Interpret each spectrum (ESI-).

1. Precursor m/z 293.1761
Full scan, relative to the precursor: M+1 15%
127.930 (4.5)
149.839 (5.1)
192.117 (7.2)
193.161 (5.2) <C13H21O->
220.147 (48.1) <C14H20O2-•>
221.155 (100.0) <C14H21O2- (loss of C3H4O2)>
236.106 (51.7) <C13H16O4-•>
Result: The ion is best explained as C17H25O4-. tR 6.9 min. CE 77.

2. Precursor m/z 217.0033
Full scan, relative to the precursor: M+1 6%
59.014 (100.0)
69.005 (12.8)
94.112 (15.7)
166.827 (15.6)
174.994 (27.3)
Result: Not annotated. tR 6.9 min. CE 77.

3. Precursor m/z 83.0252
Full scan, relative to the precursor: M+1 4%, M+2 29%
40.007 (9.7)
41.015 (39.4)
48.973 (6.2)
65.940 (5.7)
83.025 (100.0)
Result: The ion is C3H3N2O-. Confidence 1.00. tR 6.9 min. CE 77.
Chance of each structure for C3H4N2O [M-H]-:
  1,3-Dihydroimidazol-2-one, O=c1[nH]cc[nH]1, p=0.28
  4H-1,3-oxazol-5-imine, N=C1CN=CO1, p=0.05
  Cyanoacetamide, N#CCC(N)=O, p=0.04
  other, p=0.63

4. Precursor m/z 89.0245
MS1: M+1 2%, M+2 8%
41.003 (9.2) <C2HO- (loss of CH4O2)>
43.019 (44.5) <C2H3O- (loss of CH2O2)>
51.052 (5.0)
89.025 (100.0) <precursor>
Result: The ion is C3H5O3-. Likely class: Hydroxy acids and derivatives. Confidence 1.00. tR 7.0 min. CE 77.

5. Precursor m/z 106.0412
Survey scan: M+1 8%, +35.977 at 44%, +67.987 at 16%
41.015 (83.7)
59.997 (22.5)
65.015 (21.4) <C3HN2- (loss of C2H3N)>
106.041 (100.0) <precursor>
Result: Ion C5H4N3-, likely [M-H]- of C5H5N3; structure open. Confidence 0.94. tR 7.0 min. CE 77.

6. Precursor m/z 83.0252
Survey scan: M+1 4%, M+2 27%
40.007 (4.7)
41.015 (32.6)
41.999 (6.3) <CNO- (loss of C2H3N)>
68.002 (5.9) <C2N2O-•>
83.025 (100.0) <precursor>
Result: Ion C3H3N2O-, likely [M-H]- of C3H4N2O; structure open. Confidence 0.98. tR 7.0 min. CE 77.
Chance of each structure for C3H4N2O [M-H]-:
  N-cyanoacetamide, CC(=O)NC#N, p=0.43
  other, p=0.57

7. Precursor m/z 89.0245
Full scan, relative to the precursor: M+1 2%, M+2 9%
41.004 (7.6) <C2HO- (loss of CH4O2)>
43.019 (38.8) <C2H3O- (loss of CH2O2)>
85.909 (4.6)
89.025 (100.0) <precursor>
Result: The ion is C3H5O3-. Confidence 1.00. tR 7.0 min. CE 77.

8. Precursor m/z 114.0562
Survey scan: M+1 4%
68.050 (2.1) <C4H6N- (loss of CH2O2)>
72.046 (2.3) <C3H6NO- (loss of C2H2O)>
80.018 (2.3)
88.947 (2.1)
114.056 (100.0) <precursor>
Result: The ion is C5H8NO2-. Confidence 0.97. tR 7.1 min. CE 77.

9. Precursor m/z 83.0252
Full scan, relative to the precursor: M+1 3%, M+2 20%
40.007 (8.9)
41.015 (51.0)
68.002 (6.3) <C2N2O-•>
83.025 (100.0) <precursor>
Result: Ion C3H3N2O-, likely [M-H]- of C3H4N2O; structure open. Confidence 0.99. tR 7.1 min. CE 77.
Chance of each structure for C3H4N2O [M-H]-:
  N-cyanoacetamide, CC(=O)NC#N, p=0.43
  other, p=0.57

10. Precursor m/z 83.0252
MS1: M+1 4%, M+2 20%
41.015 (42.9)
68.002 (8.0) <C2N2O-•>
79.018 (5.7)
83.025 (100.0) <precursor>
Result: Ion C3H3N2O-, likely [M-H]- of C3H4N2O; structure open. Confidence 0.99. tR 7.1 min. CE 77.
Chance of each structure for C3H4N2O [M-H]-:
  N-cyanoacetamide, CC(=O)NC#N, p=0.14
  other, p=0.86

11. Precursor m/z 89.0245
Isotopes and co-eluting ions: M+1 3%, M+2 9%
41.003 (7.3) <C2HO- (loss of CH4O2)>
43.019 (40.7) <C2H3O- (loss of CH2O2)>
71.014 (4.1) <C3H3O2- (loss of H2O)>
89.025 (100.0) <precursor>
Result: The ion is C3H5O3-. Confidence 1.00. tR 7.1 min. CE 77.

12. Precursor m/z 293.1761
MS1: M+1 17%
71.014 (6.8) <C3H3O2->
77.042 (5.3)
220.147 (57.7) <C14H20O2-•>
221.155 (100.0) <C14H21O2- (loss of C3H4O2)>
231.113 (6.7)
236.105 (46.5) <C13H16O4-•>
Result: Formula only (level 4): ion C17H25O4-; adduct uncertain. tR 7.1 min. CE 77.

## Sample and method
Mass spectrometer: Thermo Orbitrap Exploris 240
Sample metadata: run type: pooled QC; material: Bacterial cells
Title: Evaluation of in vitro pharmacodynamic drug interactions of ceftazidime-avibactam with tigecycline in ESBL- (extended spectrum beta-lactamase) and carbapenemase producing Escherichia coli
